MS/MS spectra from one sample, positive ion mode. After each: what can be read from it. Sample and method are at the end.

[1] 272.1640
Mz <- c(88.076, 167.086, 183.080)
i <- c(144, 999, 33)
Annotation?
Best structure, with high confidence: Diphenhydramine-N-oxide, C[N+](C)([O-])CCOC(c1ccccc1)c1ccccc1 (C17H21NO2, [M+H]+). Likely class: Benzene and substituted derivatives. It comes off at 3.1 min.
Ranked candidates for C17H21NO2 [M+H]+: Diphenhydramine-N-oxide, C[N+](C)([O-])CCOC(c1ccccc1)c1ccccc1: 0.92 | none of these: 0.08
Peaks: m/z 88.076 C4H10NO+ from *CC[N+](C)(C)[O-] | m/z 167.086 C13H11+ from *C(c1ccccc1)c1ccccc1

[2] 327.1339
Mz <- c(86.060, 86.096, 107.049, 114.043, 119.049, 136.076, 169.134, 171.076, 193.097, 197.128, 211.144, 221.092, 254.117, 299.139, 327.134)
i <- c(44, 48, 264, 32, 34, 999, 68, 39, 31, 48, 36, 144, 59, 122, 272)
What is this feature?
Ion formula C18H19N2O4+; adduct and structure open. Likely class: Carboxylic acids and derivatives. It comes off at 1.6 min.
Peaks: m/z 86.060 C4H8NO+ | m/z 86.096 C5H12N+ | m/z 107.049 C7H7O+ | m/z 136.076 C8H10NO+ | m/z 221.092 C11H13N2O3+ | m/z 254.117 C16H16NO2+ (C2H3NO2 lost) | m/z 299.139 C17H19N2O3+ (CO lost) | m/z 327.134 C18H19N2O4+ precursor

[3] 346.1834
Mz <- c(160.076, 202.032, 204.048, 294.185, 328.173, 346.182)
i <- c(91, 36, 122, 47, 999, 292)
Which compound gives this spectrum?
Ion formula probably C20H28NO2S+. It comes off at 3.7 min.
Peaks: m/z 160.076 C10H10NO+ | m/z 204.048 C11H10NOS+ | m/z 294.185 C20H24NO+ (H4OS lost) | m/z 328.173 C20H26NOS+ (H2O lost) | m/z 346.182 C20H28NO2S+ precursor

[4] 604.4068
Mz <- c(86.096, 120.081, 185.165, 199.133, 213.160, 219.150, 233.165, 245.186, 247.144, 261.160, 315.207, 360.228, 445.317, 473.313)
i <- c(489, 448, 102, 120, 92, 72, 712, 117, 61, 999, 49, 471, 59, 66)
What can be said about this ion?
Likely formula C32H53N5O6 ([M+H]+, ion C32H54N5O6+). It comes off at 3.4 min.
Peaks: m/z 86.096 C5H12N+ | m/z 120.081 C8H10N+ | m/z 185.165 C10H21N2O+ | m/z 199.133 C11H19O3+ | m/z 213.160 C11H21N2O2+ | m/z 219.150 C13H19N2O+ | m/z 233.165 C14H21N2O+ | m/z 245.186 C12H25N2O3+ | m/z 247.144 C14H19N2O2+ | m/z 261.160 C15H21N2O2+ | m/z 315.207 C19H27N2O2+ | m/z 360.228 C20H30N3O3+ | m/z 445.317 C25H41N4O3+ | m/z 473.313 C26H41N4O4+

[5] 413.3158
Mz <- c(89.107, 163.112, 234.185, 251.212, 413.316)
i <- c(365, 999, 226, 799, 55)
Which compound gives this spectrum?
Likely formula C26H40N2O2 ([M+H]+, ion C26H41N2O2+). Likely class: Benzene and substituted derivatives. It comes off at 3.1 min.
Peaks: m/z 89.107 C4H13N2+ | m/z 163.112 C11H15O+ | m/z 234.185 C15H24NO+ | m/z 251.212 C15H27N2O+ | m/z 413.316 C26H41N2O2+ precursor

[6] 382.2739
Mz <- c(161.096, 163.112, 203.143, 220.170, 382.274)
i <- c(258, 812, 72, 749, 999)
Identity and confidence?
Ion formula C25H36NO2+; adduct and structure open. It comes off at 4.3 min.
Peaks: m/z 161.096 C11H13O+ | m/z 163.112 C11H15O+ | m/z 203.143 C14H19O+ | m/z 220.170 C14H22NO+ | m/z 382.274 C25H36NO2+ precursor

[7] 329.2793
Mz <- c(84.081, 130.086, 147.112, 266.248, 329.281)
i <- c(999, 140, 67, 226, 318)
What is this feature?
Neutral formula C18H36N2O3 ([M+H]+); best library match Lauroyl Lysine, SMILES CCCCCCCCCCCC(=O)NCCCCC(N)C(=O)O. Chain isomers are possible. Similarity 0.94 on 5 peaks. It comes off at 3.9 min.
Peaks: m/z 84.081 C5H10N+ | m/z 130.086 C6H12NO2+ | m/z 147.112 C6H15N2O2+ | m/z 266.248 C17H32NO+ (CH5NO2 lost) | m/z 329.281 C18H37N2O3+ precursor

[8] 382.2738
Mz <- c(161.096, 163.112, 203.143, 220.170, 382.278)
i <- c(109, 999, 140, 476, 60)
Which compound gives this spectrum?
Ion formula C25H36NO2+; adduct and structure open. It comes off at 3.6 min.
Peaks: m/z 161.096 C11H13O+ | m/z 163.112 C11H15O+ | m/z 203.143 C14H19O+ | m/z 220.170 C14H22NO+ | m/z 382.278 C25H36NO2+ precursor

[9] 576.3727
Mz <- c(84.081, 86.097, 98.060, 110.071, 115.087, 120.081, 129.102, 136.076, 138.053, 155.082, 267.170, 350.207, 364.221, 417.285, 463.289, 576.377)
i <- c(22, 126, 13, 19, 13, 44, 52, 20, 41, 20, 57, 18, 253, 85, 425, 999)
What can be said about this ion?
Likely formula C28H51N5O6 ([M+Na]+, ion C28H51N5NaO6+). Likely class: Polypeptides. Another ion of the same compound would help confirm this. It comes off at 2.8 min.
Peaks: m/z 84.081 C5H10N+ | m/z 86.097 C5H12N+ | m/z 110.071 C5H8N3+ | m/z 120.081 C8H10N+ | m/z 129.102 C6H13N2O+ | m/z 136.076 C8H10NO+ | m/z 138.053 C5H9NNaO2+ | m/z 155.082 C7H11N2O2+ | m/z 267.170 C14H23N2O3+ | m/z 350.207 C18H28N3O4+ | m/z 364.221 C17H31N3NaO4+ | m/z 576.377 C28H51N5NaO6+ precursor

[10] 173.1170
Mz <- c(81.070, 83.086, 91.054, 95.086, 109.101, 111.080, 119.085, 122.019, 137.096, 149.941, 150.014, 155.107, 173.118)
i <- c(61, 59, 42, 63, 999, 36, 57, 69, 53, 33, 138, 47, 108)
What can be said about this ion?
Ion formula C9H17O3+; adduct and structure open. It comes off at 3.5 min.
Peaks: m/z 81.070 C6H9+ (C3H8O3 lost) | m/z 83.086 C6H11+ (C3H6O3 lost) | m/z 91.054 C7H7+ (C2H10O3 lost) | m/z 95.086 C7H11+ (C2H6O3 lost) | m/z 109.101 C8H13+ (CH2O2 + H2O lost) | m/z 119.085 C9H11+ (3 H2O lost) | m/z 137.096 C9H13O+ (2 H2O lost) | m/z 155.107 C9H15O2+ (H2O lost) | m/z 173.118 C9H17O3+ precursor

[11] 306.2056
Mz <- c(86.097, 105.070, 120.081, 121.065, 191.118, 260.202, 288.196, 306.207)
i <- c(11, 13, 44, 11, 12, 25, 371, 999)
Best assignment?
Ion formula C18H28NO3+; adduct and structure open. It comes off at 2.7 min.
Peaks: m/z 120.081 C8H10N+ | m/z 260.202 C17H26NO+ (CH2O2 lost) | m/z 288.196 C18H26NO2+ (H2O lost) | m/z 306.207 C18H28NO3+ precursor

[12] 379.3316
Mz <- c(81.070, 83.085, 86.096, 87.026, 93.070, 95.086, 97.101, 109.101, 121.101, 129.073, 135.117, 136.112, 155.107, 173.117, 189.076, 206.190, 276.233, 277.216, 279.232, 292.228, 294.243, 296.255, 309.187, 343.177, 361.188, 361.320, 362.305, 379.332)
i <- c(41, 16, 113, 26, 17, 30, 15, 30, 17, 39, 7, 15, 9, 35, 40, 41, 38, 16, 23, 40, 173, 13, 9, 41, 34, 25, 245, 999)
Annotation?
Ion formula probably C23H43N2O2+. It comes off at 4.4 min.
Peaks: m/z 81.070 C6H9+ | m/z 83.085 C6H11+ | m/z 86.096 C5H12N+ | m/z 93.070 C7H9+ | m/z 95.086 C7H11+ | m/z 97.101 C7H13+ | m/z 109.101 C8H13+ | m/z 121.101 C9H13+ | m/z 136.112 C9H14N+ | m/z 206.190 C14H24N+ | m/z 276.233 C18H30NO+ | m/z 277.216 C18H29O2+ | m/z 279.232 C18H31O2+ | m/z 292.228 C18H30NO2+ (C5H13N lost) | m/z 294.243 C18H32NO2+ (C5H11N lost) | m/z 361.320 C23H41N2O+ (H2O lost) | m/z 362.305 C23H40NO2+ (NH3 lost) | m/z 379.332 C23H43N2O2+ precursor

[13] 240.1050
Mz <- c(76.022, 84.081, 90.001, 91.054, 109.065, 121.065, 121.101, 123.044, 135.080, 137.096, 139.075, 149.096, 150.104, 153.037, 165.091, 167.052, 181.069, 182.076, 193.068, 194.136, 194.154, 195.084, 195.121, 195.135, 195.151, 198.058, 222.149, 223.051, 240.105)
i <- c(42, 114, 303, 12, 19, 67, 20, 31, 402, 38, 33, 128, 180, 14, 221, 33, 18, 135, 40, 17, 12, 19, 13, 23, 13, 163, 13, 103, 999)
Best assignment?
Ion formula probably C12H18NO2S+. It comes off at 2.8 min.
Peaks: m/z 76.022 C2H6NS+ | m/z 84.081 C5H10N+ | m/z 90.001 C2H4NOS+ | m/z 109.065 C7H9O+ | m/z 121.065 C8H9O+ | m/z 121.101 C9H13+ | m/z 123.044 C7H7O2+ | m/z 135.080 C9H11O+ | m/z 137.096 C9H13O+ | m/z 139.075 C8H11O2+ | m/z 149.096 C10H13O+ (C2H5NOS lost) | m/z 150.104 C10H14O+• | m/z 165.091 C10H13O2+ (C2H5NS lost) | m/z 167.052 C9H11OS+ (C3H7NO lost) | m/z 181.069 C10H13OS+ (C2H5NO lost) | m/z 182.076 C10H14OS+• | m/z 193.068 C11H13OS+ (CH5NO lost) | m/z 195.084 C11H15OS+ (CH3NO lost) | m/z 198.058 C9H12NO2S+ (C3H6 lost) | m/z 240.105 C12H18NO2S+ precursor

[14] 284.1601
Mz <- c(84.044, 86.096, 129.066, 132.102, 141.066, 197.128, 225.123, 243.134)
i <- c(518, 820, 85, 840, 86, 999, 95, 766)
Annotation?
Ion formula probably C13H22N3O4+. Another ion of the same compound would help confirm this. It comes off at 1.8 min.
Peaks: m/z 84.044 C4H6NO+ | m/z 86.096 C5H12N+ | m/z 129.066 C5H9N2O2+ | m/z 132.102 C6H14NO2+ | m/z 141.066 C6H9N2O2+ | m/z 197.128 C10H17N2O2+ (C3H5NO2 lost) | m/z 225.123 C11H17N2O3+ (C2H5NO lost) | m/z 243.134 C11H19N2O4+ (C2H3N lost)

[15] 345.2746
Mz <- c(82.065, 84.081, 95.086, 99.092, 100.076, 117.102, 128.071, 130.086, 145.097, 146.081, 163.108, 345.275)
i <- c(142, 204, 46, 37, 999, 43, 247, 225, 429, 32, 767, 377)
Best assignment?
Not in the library, but it fragments like Lys-C12:0 (CCCCCCCCCCCC(=O)NC(CCCCN)C(=O)O) offset by +15.9949 = +O. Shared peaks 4, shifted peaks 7. Ion C18H37N2O4+, neutral C18H36N2O4. Probably an extra oxygen (hydroxylated or oxidized form); the site is not known. The link is tentative. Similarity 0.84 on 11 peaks. It comes off at 4.0 min.
Peaks: m/z 84.081 C5H10N+ | m/z 95.086 C7H11+ | m/z 100.076 C5H10NO+ | m/z 117.102 C5H13N2O+ | m/z 128.071 C6H10NO2+ | m/z 130.086 C6H12NO2+ | m/z 145.097 C6H13N2O2+ | m/z 146.081 C6H12NO3+ | m/z 163.108 C6H15N2O3+ | m/z 345.275 C18H37N2O4+ precursor

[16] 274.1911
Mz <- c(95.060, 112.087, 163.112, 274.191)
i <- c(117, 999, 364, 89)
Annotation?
Likely formula C16H23N3O ([M+H]+, ion C16H24N3O+). It comes off at 1.9 min.
Peaks: m/z 95.060 C5H7N2+ | m/z 112.087 C5H10N3+ | m/z 163.112 C11H15O+ | m/z 274.191 C16H24N3O+ precursor

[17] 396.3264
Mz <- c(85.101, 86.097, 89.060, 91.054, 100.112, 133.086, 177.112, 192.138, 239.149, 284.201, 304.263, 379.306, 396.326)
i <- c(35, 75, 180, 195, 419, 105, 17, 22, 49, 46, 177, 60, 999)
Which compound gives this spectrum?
Likely formula C27H42NO ([M]+, ion C27H42NO+). Likely class: Benzene and substituted derivatives. It comes off at 5.1 min.
Ranked candidates for C27H42NO [M]+: CC[N+](CC)(CCOc1ccc(C(C)(C)CC(C)(C)C)cc1)Cc1ccccc1: 0.50 | octafonium, CC[N+](CC)(CCOc1ccc(CC(C)(C)CC(C)C)cc1)Cc1ccccc1: 0.23 | none of these: 0.27
Peaks: m/z 85.101 C6H13+ | m/z 86.097 C5H12N+ | m/z 91.054 C7H7+ | m/z 100.112 C6H14N+ | m/z 192.138 C12H18NO+ | m/z 284.201 C19H26NO+ | m/z 304.263 C20H34NO+ (C7H8 lost) | m/z 396.326 C27H42NO+ precursor

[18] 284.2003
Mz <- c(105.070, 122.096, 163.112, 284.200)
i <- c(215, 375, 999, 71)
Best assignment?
Likely formula C19H25NO ([M+H]+, ion C19H26NO+). It comes off at 3.5 min.
Peaks: m/z 105.070 C8H9+ | m/z 122.096 C8H12N+ | m/z 163.112 C11H15O+ | m/z 284.200 C19H26NO+ precursor

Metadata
Source: Homo sapiens
Instrument: Q Exactive
Method: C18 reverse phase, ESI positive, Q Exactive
Extract: methanol-water (1:1)
Clinical group: no disease reported
Material: tooth powder
Project: phase2 1000 teeth
Repository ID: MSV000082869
